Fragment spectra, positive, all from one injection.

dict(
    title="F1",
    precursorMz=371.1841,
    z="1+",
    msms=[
    (91.055, 104, "C7H7+"),
    (105.070, 52, "C8H9+"),
    (120.045, 76),
    (141.070, 55, "C11H9+"),
    (143.086, 37, "C11H11+"),
    (155.086, 51, "C12H11+"),
    (157.102, 105, "C12H13+"),
    (159.117, 145, "C12H15+"),
    (183.118, 293, "C14H15+ loss of C6H13NaO5"),
    (184.121, 36),
    (201.128, 293, "C14H17O+ loss of C6H11NaO4"),
    (202.133, 45),
    (219.138, 36, "C14H19O2+ loss of C6H9NaO3"),
    (296.140, 37),
    (311.163, 845, "C18H24NaO3+ loss of C2H4O2"),
    (312.166, 157),
    (313.178, 321, "C18H26NaO3+ loss of C2H2O2"),
    (371.184, 999, "precursor")
]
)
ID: C20H28NaO5+; most likely C20H28O5 as [M+Na]+. No structure assigned. Estimated probability 0.96. It comes off at 255 s.

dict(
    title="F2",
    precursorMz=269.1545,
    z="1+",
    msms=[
    (141.071, 192, "C11H9+ loss of C7H12O2"),
    (155.086, 999, "C12H11+ loss of C6H10O2"),
    (165.070, 177, "C13H9+ loss of C5H12O2"),
    (166.078, 231, "C13H10+•"),
    (167.086, 499, "C13H11+ loss of C5H10O2"),
    (169.101, 130, "C13H13+ loss of C5H8O2"),
    (179.085, 126, "C14H11+ loss of C4H10O2"),
    (181.102, 774, "C14H13+ loss of C4H8O2"),
    (182.106, 144),
    (192.094, 228, "C15H12+•"),
    (195.118, 125, "C15H15+ loss of C3H6O2"),
    (203.086, 148, "C16H11+ loss of C2H10O2"),
    (205.102, 147, "C16H13+ loss of C2H8O2"),
    (207.117, 249, "C16H15+ loss of C2H6O2"),
    (209.098, 367, "C15H13O+ loss of C3H8O"),
    (209.133, 632, "C16H17+ loss of C2H4O2"),
    (218.111, 187),
    (233.133, 588, "C18H17+ loss of 2 H2O")
]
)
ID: Ion formula C18H21O2+; adduct and structure open. Estimated probability 0.98. It comes off at 257 s.

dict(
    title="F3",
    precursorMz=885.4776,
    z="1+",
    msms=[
    (233.154, 48, "C15H21O2+"),
    (383.223, 90, "C24H31O4+"),
    (411.217, 427, "C25H31O5+"),
    (412.220, 107),
    (427.209, 54),
    (443.244, 999, "C26H35O6+"),
    (444.247, 277),
    (445.251, 48)
]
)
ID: Ion formula C52H69O12+; adduct and structure open. Estimated probability 0.93. It comes off at 260 s.

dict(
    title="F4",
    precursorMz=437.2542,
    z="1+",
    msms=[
    (105.071, 182, "C8H9+"),
    (145.103, 295, "C11H13+"),
    (157.105, 120),
    (159.117, 999, "C12H15+"),
    (160.119, 190),
    (169.100, 212),
    (185.133, 459, "C14H17+"),
    (186.137, 129),
    (187.148, 135),
    (201.165, 144, "C15H21+"),
    (209.133, 173, "C16H17+"),
    (211.150, 585, "C16H19+"),
    (225.167, 265),
    (229.159, 206, "C16H21O+"),
    (235.149, 302, "C18H19+"),
    (253.160, 195),
    (376.265, 234),
    (434.350, 118)
]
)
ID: Ion formula C24H37O7+; adduct and structure open. Estimated probability 0.97. It comes off at 267 s.

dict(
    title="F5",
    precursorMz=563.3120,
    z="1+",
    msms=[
    (144.081, 34, "C10H10N+"),
    (157.102, 30, "C12H13+"),
    (159.092, 31, "C10H11N2+"),
    (161.133, 85, "C12H17+"),
    (171.092, 520, "C11H11N2+"),
    (172.095, 64),
    (187.088, 75, "C11H11N2O+"),
    (199.087, 999, "C12H11N2O+"),
    (200.091, 147),
    (241.159, 39, "C17H21O+"),
    (299.203, 56, "C20H27O2+"),
    (485.279, 31),
    (545.300, 47)
]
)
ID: Level 2: Teraspiridole A | C33H42N2O6 | [M+H]+ | CC(=O)OC1CC2C(C)(C)OC(=O)C=CC2(C)C2CCC3(C)OC4(CC3C12C)c1ccccc1N1C(=O)C(C)NC14 Stereochemistry is not determined. Belongs to Naphthofurans. It comes off at 269 s.

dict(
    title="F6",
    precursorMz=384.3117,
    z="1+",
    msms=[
    (95.086, 70, "C7H11+"),
    (109.102, 70, "C8H13+"),
    (132.045, 123, "C8H6NO+"),
    (149.133, 49, "C11H17+"),
    (150.056, 81, "C8H8NO2+"),
    (264.269, 209, "C18H34N+ loss of C4H8O4"),
    (271.243, 43, "C20H31+ loss of C2H11NO4"),
    (289.254, 113, "C20H33O+ loss of C2H9NO3"),
    (306.280, 999, "C20H36NO+ loss of C2H6O3"),
    (307.283, 222),
    (324.291, 558, "C20H38NO2+ loss of C2H4O2"),
    (325.294, 109),
    (348.290, 221, "C22H38NO2+ loss of 2 H2O"),
    (349.295, 45),
    (350.178, 67),
    (366.302, 335, "C22H40NO3+ loss of H2O"),
    (367.305, 65),
    (368.186, 54)
]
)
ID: Ion formula C22H42NO4+; adduct and structure open. Estimated probability 1.00. It comes off at 270 s.

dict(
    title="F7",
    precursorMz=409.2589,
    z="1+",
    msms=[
    (143.086, 136, "C11H11+"),
    (145.101, 187, "C11H13+"),
    (157.102, 190, "C12H13+"),
    (159.117, 999, "C12H15+"),
    (160.121, 125),
    (161.133, 254, "C12H17+"),
    (169.102, 93, "C13H13+"),
    (183.118, 105, "C14H15+"),
    (185.133, 661, "C14H17+"),
    (186.136, 98),
    (187.149, 220, "C14H19+"),
    (201.165, 177, "C15H21+"),
    (209.133, 91, "C16H17+"),
    (211.149, 369, "C16H19+ loss of C7H18O6"),
    (225.164, 102),
    (229.160, 219, "C16H21O+ loss of C7H16O5"),
    (235.149, 142),
    (271.170, 163)
]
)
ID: C23H37O6+; most likely C23H36O6 as [M+H]+. No structure assigned. Class: Hydroxy acids and derivatives. Estimated probability 0.95. It comes off at 274 s.
Possible structures for C23H36O6 [M+H]+ (probability): Mevinic acid, CCC(C)C(=O)OC1CCC=C2C=CC(C)C(CCC(O)CC(O)CC(=O)O)C21: 0.27; CCC(C)C(=O)OC1CC(C)C=C2C=CCC(CCC(O)CC(O)CC(=O)O)C21: 0.06; CCC(C)OC(=O)C1CCC=C2C=CC(C)C(CCC(O)CC(O)CC(=O)O)C21: 0.04; something else: 0.63

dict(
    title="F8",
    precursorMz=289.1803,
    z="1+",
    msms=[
    (105.070, 298, "C8H9+ loss of C10H16O3"),
    (117.070, 205, "C9H9+ loss of C9H16O3"),
    (129.070, 214, "C10H9+ loss of C8H16O3"),
    (131.087, 487),
    (143.086, 604, "C11H11+ loss of C7H14O3"),
    (145.102, 849, "C11H13+ loss of C7H12O3"),
    (147.116, 227),
    (157.101, 488, "C12H13+ loss of C6H12O3"),
    (159.117, 646, "C12H15+ loss of C6H10O3"),
    (171.117, 384, "C13H15+ loss of C5H10O3"),
    (183.117, 236, "C14H15+ loss of C4H10O3"),
    (185.133, 999, "C14H17+ loss of C4H8O3"),
    (187.149, 703, "C14H19+ loss of C4H6O3"),
    (189.165, 391, "C14H21+ loss of C4H4O3"),
    (201.165, 441, "C15H21+ loss of C3H4O3"),
    (211.149, 380, "C16H19+ loss of C2H6O3"),
    (213.164, 295, "C16H21+ loss of C2H4O3"),
    (273.184, 189)
]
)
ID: Ion formula C18H25O3+; adduct and structure open. Estimated probability 0.99. It comes off at 274 s.
Possible structures for C18H26O4 [M+H-H2O]+ (probability): Compactin diol lactone, CC1C=CC2=CCCC(O)C2C1CCC1CC(O)CC(=O)O1: 0.10; CC1C=C2C=CCC(CCC3CC(O)CC(=O)O3)C2C(O)C1: 0.07; something else: 0.83

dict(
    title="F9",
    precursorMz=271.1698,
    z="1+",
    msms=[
    (119.086, 275, "C9H11+ loss of C9H12O2"),
    (123.080, 212, "C8H11O+ loss of C10H12O"),
    (131.086, 220, "C10H11+ loss of C8H12O2"),
    (143.085, 289, "C11H11+ loss of C7H12O2"),
    (145.103, 348),
    (155.084, 402),
    (157.101, 484, "C12H13+ loss of C6H10O2"),
    (158.191, 333),
    (159.118, 405, "C12H15+ loss of C6H8O2"),
    (169.103, 506),
    (171.117, 343, "C13H15+ loss of C5H8O2"),
    (183.117, 433, "C14H15+ loss of C4H8O2"),
    (185.132, 252, "C14H17+ loss of C4H6O2"),
    (197.132, 229),
    (209.132, 227),
    (211.150, 999, "C16H19+ loss of C2H4O2"),
    (213.159, 279),
    (225.165, 330, "C17H21+ loss of CH2O2")
]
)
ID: Ion formula C18H23O2+; adduct and structure open. Estimated probability 1.00. It comes off at 274 s.

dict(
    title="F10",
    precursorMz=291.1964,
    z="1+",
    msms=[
    (93.071, 269, "C7H9+ loss of C11H18O3"),
    (105.071, 493, "C8H9+ loss of C10H18O3"),
    (119.086, 373, "C9H11+ loss of C9H16O3"),
    (131.086, 667, "C10H11+ loss of C8H16O3"),
    (133.101, 459, "C10H13+ loss of C8H14O3"),
    (143.086, 263, "C11H11+ loss of C7H16O3"),
    (145.102, 999, "C11H13+ loss of C7H14O3"),
    (147.117, 501, "C11H15+ loss of C7H12O3"),
    (157.102, 374, "C12H13+ loss of C6H14O3"),
    (159.117, 443, "C12H15+ loss of C6H12O3"),
    (161.133, 484, "C12H17+ loss of C6H10O3"),
    (171.117, 363, "C13H15+ loss of C5H12O3"),
    (185.133, 298, "C14H17+ loss of C4H10O3"),
    (187.149, 881, "C14H19+ loss of C4H8O3"),
    (189.164, 700, "C14H21+ loss of C4H6O3"),
    (213.165, 752, "C16H21+ loss of C2H6O3"),
    (255.175, 263, "C18H23O+ loss of 2 H2O"),
    (273.186, 481, "C18H25O2+ loss of H2O")
]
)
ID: Ion formula C18H27O3+; adduct and structure open. Estimated probability 1.00. It comes off at 279 s.
Possible structures for C18H26O3 [M+H]+ (probability): CC1C=CC2CCCCC2C1C=CC1CC(O)CC(=O)O1 (in silico): 0.13; something else: 0.87

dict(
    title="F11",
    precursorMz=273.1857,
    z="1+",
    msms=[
    (93.069, 190, "C7H9+ loss of C11H16O2"),
    (105.070, 289, "C8H9+ loss of C10H16O2"),
    (117.070, 209, "C9H9+ loss of C9H16O2"),
    (119.086, 195, "C9H11+ loss of C9H14O2"),
    (131.085, 690, "C10H11+ loss of C8H14O2"),
    (133.101, 283, "C10H13+ loss of C8H12O2"),
    (135.118, 321),
    (143.086, 256, "C11H11+ loss of C7H14O2"),
    (145.102, 939, "C11H13+ loss of C7H12O2"),
    (157.102, 416, "C12H13+ loss of C6H12O2"),
    (159.117, 443, "C12H15+ loss of C6H10O2"),
    (171.119, 440),
    (185.133, 537, "C14H17+ loss of C4H8O2"),
    (199.148, 294, "C15H19+ loss of C3H6O2"),
    (211.148, 202, "C16H19+ loss of C2H6O2"),
    (213.164, 999, "C16H21+ loss of C2H4O2"),
    (214.168, 253),
    (273.187, 382, "precursor")
]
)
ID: Ion formula C18H25O2+; adduct and structure open. Estimated probability 1.00. It comes off at 279 s.
Possible structures for C18H24O2 [M+H]+ (probability): CC1(CC(=O)O)CCCC2(C)c3ccccc3CCC12 (in silico): 0.09; COC(=O)C1(C)CCCC2(C)c3ccccc3CCC12: 0.04; Cc1ccc2c(c1)C1(C)CCCC(C)(C(=O)O)C1CC2: 0.03; something else: 0.84

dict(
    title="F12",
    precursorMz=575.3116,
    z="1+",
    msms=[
    (120.045, 55, "C7H6NO+"),
    (145.101, 70, "C11H13+"),
    (157.102, 54, "C12H13+"),
    (159.118, 98, "C12H15+"),
    (161.134, 85, "C12H17+"),
    (183.092, 100, "C12H11N2+"),
    (185.134, 111),
    (187.147, 49),
    (199.087, 150, "C12H11N2O+"),
    (211.088, 999, "C13H11N2O+"),
    (211.149, 83, "C16H19+"),
    (212.091, 144),
    (241.159, 60, "C17H21O+"),
    (253.195, 65, "C19H25+"),
    (271.169, 92),
    (299.202, 138, "C20H27O2+"),
    (497.281, 78, "C32H37N2O3+ loss of C2H6O3"),
    (557.303, 50, "C34H41N2O5+ loss of H2O")
]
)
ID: C34H43N2O6+; most likely C34H42N2O6 as [M+H]+. No structure assigned. Class: Naphthofurans. Estimated probability 0.96. It comes off at 279 s.
Possible structures for C34H42N2O6 [M+H]+ (probability): Teraspiridole B, CC(=O)OC1CC2C(C)(C)OC(=O)C=CC2(C)C2CCC3(C)OC4(CC3C12C)c1ccccc1N1C(=O)C2(CC2)NC14: 0.30; something else: 0.70

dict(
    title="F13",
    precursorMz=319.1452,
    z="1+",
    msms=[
    (91.055, 888, "C7H7+"),
    (92.059, 69),
    (130.066, 53, "C9H8N+ loss of C11H11NO2"),
    (132.081, 999, "C9H10N+ loss of C11H9NO2"),
    (133.085, 92),
    (158.060, 48, "C10H8NO+ loss of C10H11NO"),
    (160.077, 39),
    (193.098, 50, "C10H13N2O2+ loss of C10H6"),
    (201.103, 238, "C12H13N2O+ loss of C8H6O"),
    (205.101, 46),
    (218.098, 37),
    (219.105, 104, "C16H13N+•"),
    (234.129, 231, "C17H16N+ loss of C3H3NO2"),
    (235.132, 39),
    (276.129, 50),
    (291.150, 448, "C19H19N2O+ loss of CO"),
    (292.154, 77),
    (319.147, 128, "precursor")
]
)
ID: C20H19N2O2+; most likely C20H18N2O2 as [M+H]+. No structure assigned. Class: Diazines. Estimated probability 0.97. It comes off at 280 s.
Possible structures for C20H18N2O2 [M+H]+ (probability): 3,6-dibenzylidene-1,4-dimethylpiperazine-2,5-dione, Cn1c(=O)c(=Cc2ccccc2)n(C)c(=O)c1=Cc1ccccc1: 0.48; something else: 0.52

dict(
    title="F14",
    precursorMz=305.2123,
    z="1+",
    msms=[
    (95.085, 215, "C7H11+"),
    (121.104, 220),
    (131.086, 539, "C10H11+ loss of C9H18O3"),
    (133.102, 245, "C10H13+ loss of C9H16O3"),
    (143.089, 282),
    (145.101, 999, "C11H13+ loss of C8H16O3"),
    (147.116, 217, "C11H15+ loss of C8H14O3"),
    (157.101, 388, "C12H13+ loss of C7H16O3"),
    (171.118, 673, "C13H15+ loss of C6H14O3"),
    (185.132, 275),
    (187.148, 337, "C14H19+ loss of C5H10O3"),
    (189.165, 231, "C14H21+ loss of C5H8O3"),
    (195.118, 587),
    (199.113, 606),
    (213.165, 733, "C16H21+ loss of C3H8O3"),
    (227.180, 466, "C17H23+ loss of C2H6O3"),
    (237.165, 539, "C18H21+ loss of CH8O3"),
    (255.175, 476, "C18H23O+ loss of CH6O2")
]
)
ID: Ion formula C19H29O3+; adduct and structure open. Estimated probability 1.00. It comes off at 283 s.

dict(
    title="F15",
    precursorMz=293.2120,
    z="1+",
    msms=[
    (95.085, 345),
    (105.070, 516, "C8H9+ loss of C10H20O3"),
    (107.086, 345, "C8H11+ loss of C10H18O3"),
    (119.085, 650, "C9H11+ loss of C9H18O3"),
    (121.102, 430, "C9H13+ loss of C9H16O3"),
    (133.101, 807, "C10H13+ loss of C8H16O3"),
    (135.117, 465, "C10H15+ loss of C8H14O3"),
    (144.089, 335),
    (147.116, 533, "C11H15+ loss of C7H14O3"),
    (149.132, 400, "C11H17+ loss of C7H12O3"),
    (159.117, 336, "C12H15+ loss of C6H14O3"),
    (161.131, 404),
    (185.128, 360),
    (186.136, 502),
    (187.142, 349),
    (189.164, 999, "C14H21+ loss of C4H8O3"),
    (215.180, 648, "C16H23+ loss of C2H6O3"),
    (293.210, 336, "precursor")
]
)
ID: C18H29O3+; most likely C18H28O3 as [M+H]+. No structure assigned. Class: Lactones. Estimated probability 0.81. It comes off at 292 s.
Possible structures for C18H28O3 [M+H]+ (probability): CC1C=CC2CCCCC2C1CCC1CC(O)CC(=O)O1: 0.23; something else: 0.77

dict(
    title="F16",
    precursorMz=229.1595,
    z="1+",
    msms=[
    (128.063, 183, "C10H8+•"),
    (129.071, 183, "C10H9+ loss of C6H12O"),
    (131.087, 144, "C10H11+ loss of C6H10O"),
    (141.069, 125),
    (142.078, 298, "C11H10+•"),
    (143.086, 999, "C11H11+ loss of C5H10O"),
    (144.093, 310, "C11H12+•"),
    (145.101, 143, "C11H13+ loss of C5H8O"),
    (154.077, 101),
    (155.085, 373, "C12H11+ loss of C4H10O"),
    (157.102, 547, "C12H13+ loss of C4H8O"),
    (159.118, 766, "C12H15+ loss of C4H6O"),
    (167.086, 137, "C13H11+ loss of C3H10O"),
    (168.094, 122, "C13H12+•"),
    (169.102, 181, "C13H13+ loss of C3H8O"),
    (183.116, 224),
    (185.134, 936, "C14H17+ loss of C2H4O"),
    (186.138, 131)
]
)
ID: Ion formula C16H21O+; adduct and structure open. Estimated probability 0.99. It comes off at 294 s.

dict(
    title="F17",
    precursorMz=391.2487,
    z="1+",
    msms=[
    (129.070, 85, "C10H9+"),
    (131.085, 77),
    (143.086, 234, "C11H11+"),
    (145.100, 162),
    (155.087, 75),
    (157.102, 144, "C12H13+"),
    (159.118, 999, "C12H15+"),
    (160.121, 135),
    (169.101, 162),
    (183.116, 171),
    (185.133, 915, "C14H17+"),
    (186.136, 134),
    (187.149, 83, "C14H19+"),
    (209.133, 130, "C16H17+ loss of C7H18O5"),
    (211.149, 464, "C16H19+ loss of C7H16O5"),
    (225.166, 122),
    (229.160, 245, "C16H21O+ loss of C7H14O4"),
    (235.149, 177)
]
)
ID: Neutral formula C23H34O5 ([M+H]+); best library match Mevastatin, SMILES CCC(C)C(=O)OC1CCC=C2C=CC(C)C(CCC3CC(O)CC(=O)O3)C21. Compound class: Organoheterocyclic compounds / Lactones. It comes off at 297 s.

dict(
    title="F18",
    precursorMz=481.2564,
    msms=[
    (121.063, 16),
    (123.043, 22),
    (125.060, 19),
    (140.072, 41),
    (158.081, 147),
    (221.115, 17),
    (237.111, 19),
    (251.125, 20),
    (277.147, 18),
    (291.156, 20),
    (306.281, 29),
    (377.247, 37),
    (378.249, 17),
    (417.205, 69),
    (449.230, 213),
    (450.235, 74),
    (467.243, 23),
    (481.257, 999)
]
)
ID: No confident match or formula. It comes off at 301 s.

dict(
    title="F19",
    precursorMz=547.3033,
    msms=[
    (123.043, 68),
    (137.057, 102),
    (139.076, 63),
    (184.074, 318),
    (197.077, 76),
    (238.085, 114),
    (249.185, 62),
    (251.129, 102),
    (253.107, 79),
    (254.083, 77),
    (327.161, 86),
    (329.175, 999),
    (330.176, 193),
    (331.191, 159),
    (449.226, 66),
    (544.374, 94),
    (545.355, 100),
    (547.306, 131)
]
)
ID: Not annotated. It comes off at 307 s.

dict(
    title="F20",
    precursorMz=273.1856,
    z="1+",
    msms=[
    (79.055, 160, "C6H7+ loss of C12H18O2"),
    (91.055, 251, "C7H7+ loss of C11H18O2"),
    (93.071, 179, "C7H9+ loss of C11H16O2"),
    (105.070, 517, "C8H9+ loss of C10H16O2"),
    (117.070, 196, "C9H9+ loss of C9H16O2"),
    (119.086, 396, "C9H11+ loss of C9H14O2"),
    (131.086, 816, "C10H11+ loss of C8H14O2"),
    (133.101, 384, "C10H13+ loss of C8H12O2"),
    (145.102, 567, "C11H13+ loss of C7H12O2"),
    (147.117, 470, "C11H15+ loss of C7H10O2"),
    (154.160, 279),
    (159.117, 370, "C12H15+ loss of C6H10O2"),
    (161.133, 570, "C12H17+ loss of C6H8O2"),
    (173.133, 226, "C13H17+ loss of C5H8O2"),
    (174.082, 143),
    (185.134, 198, "C14H17+ loss of C4H8O2"),
    (187.149, 999, "C14H19+ loss of C4H6O2"),
    (188.155, 389)
]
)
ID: Ion formula C18H25O2+; adduct and structure open. Estimated probability 1.00. It comes off at 314 s.

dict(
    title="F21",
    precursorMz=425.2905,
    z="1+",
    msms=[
    (95.050, 238, "C6H7O+"),
    (119.086, 272, "C9H11+"),
    (123.045, 248),
    (131.086, 335, "C10H11+"),
    (145.101, 553, "C11H13+"),
    (147.117, 382, "C11H15+"),
    (161.133, 330, "C12H17+"),
    (171.119, 303),
    (185.133, 279, "C14H17+"),
    (187.149, 430, "C14H19+"),
    (189.164, 317, "C14H21+"),
    (195.118, 301, "C15H15+"),
    (199.113, 292, "C14H15O+"),
    (213.165, 999, "C16H21+"),
    (227.181, 332, "C17H23+ loss of C7H18O6"),
    (237.165, 862),
    (255.176, 545),
    (287.201, 697)
]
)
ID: C24H41O6+; most likely C24H40O6 as [M+H]+. No structure assigned. Class: Fatty Acyls. Estimated probability 0.97. It comes off at 319 s.
Possible structures for C24H40O6 [M+H]+ (probability): CCC(C)C(=O)OC1CCCC2C=CC(C)C(CCC(O)CC(O)CC(=O)OC)C21: 0.38; CCC(C)C(=O)OC1CC(C)CC2C=CCC(CCC(O)CC(O)CC(=O)OC)C21: 0.09; something else: 0.53

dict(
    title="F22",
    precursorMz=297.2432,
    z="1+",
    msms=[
    (71.086, 212, "C5H11+"),
    (81.071, 441, "C6H9+"),
    (91.054, 201, "C7H7+"),
    (93.071, 254, "C7H9+"),
    (95.086, 397, "C7H11+"),
    (99.081, 270, "C6H11O+ loss of C12H22O2"),
    (105.071, 395, "C8H9+ loss of C10H24O3"),
    (107.086, 285, "C8H11+ loss of C10H22O3"),
    (109.102, 185, "C8H13+ loss of C10H20O3"),
    (119.086, 258, "C9H11+ loss of C9H22O3"),
    (121.101, 256, "C9H13+ loss of C9H20O3"),
    (135.118, 235, "C10H15+ loss of C8H18O3"),
    (145.101, 206, "C11H13+ loss of C7H20O3"),
    (147.117, 999, "C11H15+ loss of C7H18O3"),
    (153.128, 208, "C10H17O+ loss of C8H16O2"),
    (163.149, 157, "C12H19+ loss of C6H14O3"),
    (165.128, 175, "C11H17O+ loss of C7H16O2"),
    (183.138, 142, "C11H19O2+ loss of C7H14O")
]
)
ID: Ion formula C18H33O3+; adduct and structure open. Estimated probability 1.00. It comes off at 322 s.

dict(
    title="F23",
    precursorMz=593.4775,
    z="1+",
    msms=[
    (81.071, 109, "C6H9+"),
    (95.086, 137, "C7H11+"),
    (109.102, 110, "C8H13+"),
    (133.102, 59, "C10H13+"),
    (135.118, 134, "C10H15+"),
    (137.134, 119, "C10H17+"),
    (147.117, 95, "C11H15+"),
    (149.133, 59, "C11H17+"),
    (183.139, 166, "C11H19O2+"),
    (209.153, 62),
    (243.212, 70, "C18H27+"),
    (251.239, 93),
    (261.223, 183, "C18H29O+"),
    (262.225, 58),
    (279.233, 999, "C18H31O2+"),
    (280.237, 194),
    (297.244, 111, "C18H33O3+"),
    (395.221, 167)
]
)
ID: Ion formula C36H65O6+; adduct and structure open. Class: Fatty Acyls. Estimated probability 1.00. It comes off at 323 s.

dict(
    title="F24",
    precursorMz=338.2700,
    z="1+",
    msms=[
    (81.072, 147),
    (95.087, 379),
    (107.086, 226, "C8H11+"),
    (109.103, 167),
    (121.102, 154, "C9H13+"),
    (123.082, 119, "C8H11O+"),
    (123.119, 146),
    (135.117, 191, "C10H15+"),
    (140.144, 227, "C9H18N+ loss of C11H18O3"),
    (154.125, 332),
    (166.159, 567, "C11H20N+ loss of C9H16O3"),
    (172.133, 291, "C9H18NO2+ loss of C11H18O"),
    (278.249, 501, "C18H32NO+ loss of C2H4O2"),
    (279.232, 174, "C18H31O2+ loss of C2H5NO"),
    (279.252, 145),
    (296.260, 999, "C18H34NO2+ loss of C2H2O"),
    (297.261, 166),
    (338.271, 334, "precursor")
]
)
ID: Ion formula C20H36NO3+; adduct and structure open. Estimated probability 1.00. It comes off at 323 s.
Possible structures for C20H35NO3 [M+H]+ (probability): 2-acetamidooctadeca-9,12-dienoic acid, CCCCCC=CCC=CCCCCCCC(NC(C)=O)C(=O)O: 0.26; something else: 0.74

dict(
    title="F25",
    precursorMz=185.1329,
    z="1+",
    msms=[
    (115.055, 36),
    (123.082, 30),
    (128.063, 505, "C10H8+•"),
    (129.070, 166, "C10H9+ loss of C4H8"),
    (141.071, 95, "C11H9+ loss of C3H8"),
    (142.077, 128, "C11H10+•"),
    (143.086, 999, "C11H11+ loss of C3H6"),
    (144.091, 115),
    (153.069, 45),
    (155.061, 80),
    (155.085, 104),
    (156.092, 57),
    (157.101, 104, "C12H13+ loss of C2H4"),
    (185.133, 285, "precursor")
]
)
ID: Ion formula C14H17+; adduct and structure open. Estimated probability 1.00. It comes off at 325 s.

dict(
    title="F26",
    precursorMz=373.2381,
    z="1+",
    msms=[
    (119.087, 38),
    (123.081, 38),
    (131.087, 74, "C10H11+"),
    (143.085, 55, "C11H11+"),
    (144.093, 104, "C11H12+•"),
    (145.102, 154, "C11H13+"),
    (157.102, 83, "C12H13+"),
    (159.118, 999, "C12H15+"),
    (160.121, 91),
    (171.118, 56, "C13H15+"),
    (183.116, 59),
    (185.133, 336, "C14H17+ loss of C9H16O4"),
    (186.136, 61),
    (195.118, 128, "C15H15+ loss of C8H18O4"),
    (211.148, 146, "C16H19+ loss of C7H14O4"),
    (225.163, 38),
    (235.150, 57),
    (237.166, 270)
]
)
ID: C23H33O4+; most likely C23H32O4 as [M+H]+. No structure assigned. Estimated probability 0.81. It comes off at 326 s.
Possible structures (probability): CCC(C)C(=O)OC1CCC=C2C=CC(C)C(CCC3CC=CC(=O)O3)C21 as [M+H]+: 0.17; Mevastatin, CCC(C)C(=O)OC1CCC=C2C=CC(C)C(CCC3CC(O)CC(=O)O3)C21 as [M+H-H2O]+: 0.11; CCC(C)C(=O)OC1CC(C)C=C2C=CC(C)C(CC3CC(O)CC(=O)O3)C21 as [M+H-H2O]+: 0.03; CCC(C)C(=O)OC1CC(C)C=C2C=CCC(CCC3CC(O)CC(=O)O3)C21 as [M+H-H2O]+: 0.03; something else: 0.66

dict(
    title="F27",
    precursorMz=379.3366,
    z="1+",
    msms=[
    (81.070, 219, "C6H9+"),
    (93.071, 268, "C7H9+"),
    (107.086, 365, "C8H11+"),
    (117.070, 210, "C9H9+"),
    (119.086, 316, "C9H11+"),
    (131.086, 250, "C10H11+"),
    (133.101, 209, "C10H13+"),
    (143.086, 212, "C11H11+"),
    (145.102, 813, "C11H13+"),
    (147.117, 306, "C11H15+"),
    (149.134, 298, "C11H17+"),
    (157.103, 306),
    (159.118, 999, "C12H15+"),
    (185.134, 249),
    (199.149, 260, "C15H19+ loss of C13H24"),
    (253.196, 302, "C19H25+ loss of C9H18"),
    (306.280, 703),
    (377.251, 406)
]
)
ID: Ion formula C28H43+; adduct and structure open. Class: Steroids and steroid derivatives. Estimated probability 0.92. It comes off at 338 s.

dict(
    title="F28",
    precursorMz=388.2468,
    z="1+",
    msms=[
    (97.065, 168, "C6H9O+"),
    (121.103, 221),
    (145.101, 260),
    (148.115, 224),
    (155.087, 175, "C12H11+"),
    (157.101, 214, "C12H13+"),
    (159.118, 617, "C12H15+"),
    (167.107, 153, "C10H15O2+"),
    (176.107, 267, "C11H14NO+"),
    (183.119, 328),
    (185.134, 974, "C14H17+"),
    (194.118, 173, "C11H16NO2+ loss of C10H19NaO2"),
    (211.152, 521),
    (255.123, 240),
    (256.126, 173),
    (276.122, 464, "C13H19NNaO4+ loss of C8H16"),
    (333.275, 160),
    (388.248, 999, "precursor")
]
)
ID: Ion formula C21H35NNaO4+; adduct and structure open. This ion alone may not settle the call. Estimated probability 0.91. It comes off at 346 s.

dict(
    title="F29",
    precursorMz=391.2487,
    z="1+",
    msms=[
    (143.086, 256, "C11H11+"),
    (144.092, 88),
    (145.101, 191, "C11H13+"),
    (155.087, 97, "C12H11+"),
    (157.101, 170, "C12H13+"),
    (159.117, 930, "C12H15+"),
    (169.101, 87, "C13H13+"),
    (183.118, 151, "C14H15+"),
    (185.133, 999, "C14H17+"),
    (186.137, 102),
    (187.148, 114, "C14H19+"),
    (209.133, 112, "C16H17+ loss of C7H18O5"),
    (211.149, 490, "C16H19+ loss of C7H16O5"),
    (212.152, 82),
    (225.166, 150),
    (229.159, 317, "C16H21O+ loss of C7H14O4"),
    (235.148, 172),
    (389.288, 98)
]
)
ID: [M+H]+ of Mevastatin (C23H34O5); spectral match. CCC(C)C(=O)OC1CCC=C2C=CC(C)C(CCC3CC(O)CC(=O)O3)C21 A positional isomer or stereoisomer could give the same spectrum. Class: Organoheterocyclic compounds > Lactones. It comes off at 353 s.

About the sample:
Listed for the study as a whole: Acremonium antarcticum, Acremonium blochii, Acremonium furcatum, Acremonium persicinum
Mass spectrometer: impact HD
Preparation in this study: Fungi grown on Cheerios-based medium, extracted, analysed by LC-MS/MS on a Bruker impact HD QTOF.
Medium: Cheerios-based medium
Method: LC-MS/MS, Bruker impact HD
Title: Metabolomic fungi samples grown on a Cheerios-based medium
Tags: Metabolomic, fungi, Microbes, Cheerios
